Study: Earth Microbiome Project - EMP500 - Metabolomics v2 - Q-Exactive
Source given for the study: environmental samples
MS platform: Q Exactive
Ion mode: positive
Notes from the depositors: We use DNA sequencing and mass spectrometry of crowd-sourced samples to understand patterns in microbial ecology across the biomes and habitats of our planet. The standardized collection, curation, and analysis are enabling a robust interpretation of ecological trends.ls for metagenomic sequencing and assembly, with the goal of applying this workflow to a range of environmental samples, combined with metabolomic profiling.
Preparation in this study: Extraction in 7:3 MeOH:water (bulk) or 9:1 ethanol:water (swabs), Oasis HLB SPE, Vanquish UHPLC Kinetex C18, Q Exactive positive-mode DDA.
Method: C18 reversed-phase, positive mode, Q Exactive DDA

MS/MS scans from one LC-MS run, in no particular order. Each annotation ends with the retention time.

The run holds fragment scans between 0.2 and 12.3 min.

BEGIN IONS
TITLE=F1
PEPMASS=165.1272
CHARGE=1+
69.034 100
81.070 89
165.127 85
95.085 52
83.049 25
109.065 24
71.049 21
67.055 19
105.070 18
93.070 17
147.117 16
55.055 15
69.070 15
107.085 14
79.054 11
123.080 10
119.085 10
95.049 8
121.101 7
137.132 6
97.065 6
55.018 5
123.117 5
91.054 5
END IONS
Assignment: The ion is C11H17O+. (p = 1.00). RT = 3.06 min.
Assigned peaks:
55.018 C3H3O+
55.055 C4H7+
67.055 C5H7+
69.034 C4H5O+
69.070 C5H9+
71.049 C4H7O+
79.054 C6H7+
81.070 C6H9+
83.049 C5H7O+
91.054 C7H7+
93.070 C7H9+
95.049 C6H7O+
95.085 C7H11+
97.065 C6H9O+
105.070 C8H9+
107.085 C8H11+
109.065 C7H9O+
119.085 C9H11+
121.101 C9H13+
123.080 C8H11O+
123.117 C9H15+
137.132 C10H17+
147.117 C11H15+
165.127 C11H17O+ precursor

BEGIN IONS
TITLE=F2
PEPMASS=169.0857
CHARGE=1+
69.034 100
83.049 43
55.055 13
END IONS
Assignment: The ion is C9H13O3+. (p = 1.00). RT = 3.53 min.
Assigned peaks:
55.055 C4H7+
69.034 C4H5O+
83.049 C5H7O+

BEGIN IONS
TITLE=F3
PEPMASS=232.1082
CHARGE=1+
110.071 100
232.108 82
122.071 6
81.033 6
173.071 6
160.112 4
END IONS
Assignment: Ion C12H14N3O2+, likely [M+H]+ of C12H13N3O2; structure open. Likely class: Benzodioxoles. (p = 0.96). RT = 1.72 min.
Structure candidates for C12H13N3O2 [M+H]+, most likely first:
Preclathridine A, Cn1cc(Cc2ccc3c(c2)OCO3)nc1N: 21%
4-(1,3-benzodioxol-5-ylmethyl)-5-methyl-1H-imidazol-2-amine, Cc1[nH]c(N)nc1Cc1ccc2c(c1)OCO2: 21%
something else: 58%
Assigned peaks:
81.033 C5H5O+
110.071 C5H8N3+
122.071 C6H8N3+
160.112 C11H14N+
173.071 C10H9N2O+
232.108 C12H14N3O2+ precursor

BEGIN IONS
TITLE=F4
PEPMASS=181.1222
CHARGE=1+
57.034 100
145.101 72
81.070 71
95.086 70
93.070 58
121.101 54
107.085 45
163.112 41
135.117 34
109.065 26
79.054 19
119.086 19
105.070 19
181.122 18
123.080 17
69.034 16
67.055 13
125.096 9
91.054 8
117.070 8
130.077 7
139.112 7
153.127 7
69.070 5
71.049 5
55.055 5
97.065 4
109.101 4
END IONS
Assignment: The ion is C11H17O2+. (p = 1.00). RT = 2.83 min.
Assigned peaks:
55.055 C4H7+
57.034 C3H5O+
67.055 C5H7+
69.034 C4H5O+
69.070 C5H9+
71.049 C4H7O+
79.054 C6H7+
81.070 C6H9+
91.054 C7H7+
93.070 C7H9+
95.086 C7H11+
97.065 C6H9O+
105.070 C8H9+
107.085 C8H11+
109.065 C7H9O+
109.101 C8H13+
117.070 C9H9+
119.086 C9H11+
121.101 C9H13+
123.080 C8H11O+
125.096 C8H13O+
135.117 C10H15+
139.112 C9H15O+
145.101 C11H13+
153.127 C10H17O+
163.112 C11H15O+
181.122 C11H17O2+ precursor

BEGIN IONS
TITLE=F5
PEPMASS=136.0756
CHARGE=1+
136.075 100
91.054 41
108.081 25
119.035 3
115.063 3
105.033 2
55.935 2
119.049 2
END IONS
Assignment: The ion is C8H10NO+. (p = 1.00). RT = 2.01 min.
Assigned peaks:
91.054 C7H7+
105.033 C7H5O+
108.081 C7H10N+
119.049 C8H7O+
136.075 C8H10NO+ precursor

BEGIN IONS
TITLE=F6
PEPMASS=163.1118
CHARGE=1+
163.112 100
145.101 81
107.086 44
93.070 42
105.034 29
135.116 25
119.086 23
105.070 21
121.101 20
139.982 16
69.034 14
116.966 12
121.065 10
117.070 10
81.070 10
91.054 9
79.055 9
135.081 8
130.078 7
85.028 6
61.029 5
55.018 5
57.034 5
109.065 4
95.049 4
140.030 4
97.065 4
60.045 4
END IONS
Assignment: The ion is C11H15O+. (p = 1.00). RT = 2.85 min.
Assigned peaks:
55.018 C3H3O+
57.034 C3H5O+
69.034 C4H5O+
79.055 C6H7+
81.070 C6H9+
91.054 C7H7+
93.070 C7H9+
95.049 C6H7O+
97.065 C6H9O+
105.034 C7H5O+
105.070 C8H9+
107.086 C8H11+
109.065 C7H9O+
117.070 C9H9+
119.086 C9H11+
121.065 C8H9O+
121.101 C9H13+
135.081 C9H11O+
135.116 C10H15+
145.101 C11H13+
163.112 C11H15O+ precursor

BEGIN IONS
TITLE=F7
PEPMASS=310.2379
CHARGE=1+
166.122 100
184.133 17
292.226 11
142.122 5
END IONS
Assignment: The ion is C18H32NO3+. (p = 1.00). RT = 3.23 min.
Assigned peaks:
142.122 C8H16NO+
166.122 C10H16NO+
184.133 C10H18NO2+
292.226 C18H30NO2+

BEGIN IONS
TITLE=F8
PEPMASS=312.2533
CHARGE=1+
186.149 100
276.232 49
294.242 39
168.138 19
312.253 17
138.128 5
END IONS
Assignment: Ion C18H34NO3+, likely [M+H]+ of C18H33NO3; structure open. (p = 0.87). RT = 3.18 min.
Assigned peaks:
138.128 C9H16N+
168.138 C10H18NO+
186.149 C10H20NO2+
276.232 C18H30NO+
294.242 C18H32NO2+
312.253 C18H34NO3+ precursor

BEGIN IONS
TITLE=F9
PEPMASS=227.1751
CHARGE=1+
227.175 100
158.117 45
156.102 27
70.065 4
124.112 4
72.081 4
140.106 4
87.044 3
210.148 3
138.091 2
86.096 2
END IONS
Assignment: The ion is C12H23N2O2+. (p = 0.95). RT = 0.68 min.
Assigned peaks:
70.065 C4H8N+
72.081 C4H10N+
86.096 C5H12N+
87.044 C4H7O2+
124.112 C8H14N+
138.091 C8H12NO+
140.106 C8H14NO+
156.102 C8H14NO2+
158.117 C8H16NO2+
210.148 C12H20NO2+
227.175 C12H23N2O2+ precursor

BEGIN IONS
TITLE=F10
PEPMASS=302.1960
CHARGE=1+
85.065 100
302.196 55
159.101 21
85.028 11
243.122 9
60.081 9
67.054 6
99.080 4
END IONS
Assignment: The ion is C15H28NO5+. (p = 0.93). RT = 2.48 min.
Assigned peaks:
60.081 C3H10N+
67.054 C5H7+
85.028 C4H5O2+
85.065 C5H9O+
99.080 C6H11O+
159.101 C8H15O3+
243.122 C12H19O5+
302.196 C15H28NO5+ precursor

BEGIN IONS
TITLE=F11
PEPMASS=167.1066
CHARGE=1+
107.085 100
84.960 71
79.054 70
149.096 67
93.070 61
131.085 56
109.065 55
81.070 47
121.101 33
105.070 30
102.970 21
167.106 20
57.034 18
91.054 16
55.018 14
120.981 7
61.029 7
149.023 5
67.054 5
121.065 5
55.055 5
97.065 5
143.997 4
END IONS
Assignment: The ion is C10H15O2+. May be an in-source fragment. (p = 1.00). RT = 2.32 min.
Assigned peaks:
55.018 C3H3O+
55.055 C4H7+
57.034 C3H5O+
61.029 C2H5O2+
67.054 C5H7+
79.054 C6H7+
81.070 C6H9+
91.054 C7H7+
93.070 C7H9+
97.065 C6H9O+
105.070 C8H9+
107.085 C8H11+
109.065 C7H9O+
121.065 C8H9O+
121.101 C9H13+
131.085 C10H11+
149.096 C10H13O+
167.106 C10H15O2+ precursor

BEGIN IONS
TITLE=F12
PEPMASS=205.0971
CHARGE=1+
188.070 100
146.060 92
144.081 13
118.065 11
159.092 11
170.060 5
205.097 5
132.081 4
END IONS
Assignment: C11H12N2O2, seen as [M+H]+. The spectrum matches Tryptophan, NC(Cc1c[nH]c2ccccc12)C(=O)O (MSI level 2). The spectrum does not separate it from O=C(O)CNCc1c[nH]c2ccccc12. RT = 0.92 min.
Assigned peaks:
118.065 C8H8N+
132.081 C9H10N+
144.081 C10H10N+
146.060 C9H8NO+
159.092 C10H11N2+
170.060 C11H8NO+
188.070 C11H10NO2+
205.097 C11H13N2O2+ precursor

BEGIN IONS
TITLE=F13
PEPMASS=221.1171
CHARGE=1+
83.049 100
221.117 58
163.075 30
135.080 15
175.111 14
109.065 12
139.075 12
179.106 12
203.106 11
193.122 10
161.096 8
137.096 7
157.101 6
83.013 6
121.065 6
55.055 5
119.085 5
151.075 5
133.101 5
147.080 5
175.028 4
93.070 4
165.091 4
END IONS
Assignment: The ion is C13H17O3+. (p = 1.00). RT = 3.51 min.
Assigned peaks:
55.055 C4H7+
83.013 C4H3O2+
83.049 C5H7O+
93.070 C7H9+
109.065 C7H9O+
119.085 C9H11+
121.065 C8H9O+
133.101 C10H13+
135.080 C9H11O+
137.096 C9H13O+
139.075 C8H11O2+
147.080 C10H11O+
151.075 C9H11O2+
157.101 C12H13+
161.096 C11H13O+
163.075 C10H11O2+
165.091 C10H13O2+
175.111 C12H15O+
179.106 C11H15O2+
193.122 C12H17O2+
203.106 C13H15O2+
221.117 C13H17O3+ precursor

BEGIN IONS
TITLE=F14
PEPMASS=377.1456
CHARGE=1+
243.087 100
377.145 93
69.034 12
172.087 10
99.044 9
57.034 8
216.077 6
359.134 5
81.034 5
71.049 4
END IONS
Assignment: Riboflavin, C17H20N4O6, [M+H]+, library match (level 2). SMILES C(O)(C(O)CO)C(O)Cn1c2nc(=O)[nH]c(=O)c-2nc2cc(C)c(C)cc21 No standard was run, so an isomer is possible. RT = 2.55 min.
Assigned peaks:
57.034 C3H5O+
69.034 C4H5O+
71.049 C4H7O+
81.034 C5H5O+
99.044 C5H7O2+
172.087 C10H10N3+
216.077 C11H10N3O2+
243.087 C12H11N4O2+ (*n1c2nc(=O)[nH]c(=O)c-2nc2cc(C)c(C)cc21)
359.134 C17H19N4O5+
377.145 C17H21N4O6+ precursor

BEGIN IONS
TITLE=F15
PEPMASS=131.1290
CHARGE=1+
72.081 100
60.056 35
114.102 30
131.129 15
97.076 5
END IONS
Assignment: Best structure, with high confidence: Agmatine, N=C(N)NCCCCN (C5H14N4, [M+H]+). (p = 0.95). RT = 0.86 min.
Structure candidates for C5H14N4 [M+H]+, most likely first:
Agmatine, N=C(N)NCCCCN: 95%
something else: 5%
Assigned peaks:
72.081 C4H10N+ (*CCCCN)
114.102 C5H12N3+
131.129 C5H15N4+ precursor

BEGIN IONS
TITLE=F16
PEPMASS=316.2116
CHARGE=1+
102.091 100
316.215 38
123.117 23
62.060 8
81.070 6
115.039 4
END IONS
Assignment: Ion C16H30NO5+, likely [M+H]+ of C16H29NO5; structure open. Likely class: Fatty Acyls. (p = 0.90). RT = 2.17 min.
Structure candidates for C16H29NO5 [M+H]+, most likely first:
COC(=O)CCC(=O)OCCN1C(C)(C)CC(O)CC1(C)C: 11%
CC1(C)CC(OC(=O)CCCC(=O)O)CC(C)(C)N1CCO (in silico): 3%
COC(=O)CCC(=O)OC1CC(C)(C)N(CCO)C(C)(C)C1 (in silico): 3%
something else: 83%
Assigned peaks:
62.060 C2H8NO+
81.070 C6H9+
102.091 C5H12NO+
115.039 C5H7O3+
123.117 C9H15+
316.215 C16H30NO5+ precursor

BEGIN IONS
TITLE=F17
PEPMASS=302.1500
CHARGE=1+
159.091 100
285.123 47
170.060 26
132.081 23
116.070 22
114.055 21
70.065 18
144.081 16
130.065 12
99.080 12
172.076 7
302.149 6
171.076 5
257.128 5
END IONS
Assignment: Tentative: trp-pro (C16H19N3O3, [M+H]+), NC(Cc1c[nH]c2ccccc12)C(=O)N1CCCC1C(=O)O, or a close isomer. (Organic acids and derivatives / Carboxylic acids and derivatives). RT = 2.59 min.
Assigned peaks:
132.081 C9H10N+
144.081 C10H10N+
159.091 C10H11N2+
170.060 C11H8NO+
257.128 C15H17N2O2+
285.123 C16H17N2O3+
302.149 C16H20N3O3+ precursor

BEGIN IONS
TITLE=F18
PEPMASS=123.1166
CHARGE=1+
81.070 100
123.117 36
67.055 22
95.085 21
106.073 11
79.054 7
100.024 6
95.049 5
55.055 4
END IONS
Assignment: The ion is C9H15+. (p = 1.00). RT = 3.06 min.
Assigned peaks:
55.055 C4H7+
67.055 C5H7+
79.054 C6H7+
81.070 C6H9+
95.085 C7H11+
123.117 C9H15+ precursor

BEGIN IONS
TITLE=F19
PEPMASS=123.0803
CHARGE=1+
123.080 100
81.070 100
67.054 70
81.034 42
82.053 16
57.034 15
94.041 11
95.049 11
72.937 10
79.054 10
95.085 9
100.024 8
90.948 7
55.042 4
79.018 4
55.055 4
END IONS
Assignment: The ion is C8H11O+. May be an in-source fragment. (p = 1.00). RT = 2.46 min.
Assigned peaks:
55.055 C4H7+
57.034 C3H5O+
67.054 C5H7+
79.018 C5H3O+
79.054 C6H7+
81.034 C5H5O+
81.070 C6H9+
94.041 C6H6O+•
95.049 C6H7O+
95.085 C7H11+
123.080 C8H11O+ precursor

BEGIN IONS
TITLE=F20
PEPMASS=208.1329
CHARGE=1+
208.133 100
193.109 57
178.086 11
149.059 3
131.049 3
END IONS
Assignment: The ion is C12H18NO2+. (p = 0.97). RT = 0.82 min.
Assigned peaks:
131.049 C9H7O+
149.059 C9H9O2+
178.086 C10H12NO2+
193.109 C11H15NO2+•
208.133 C12H18NO2+ precursor
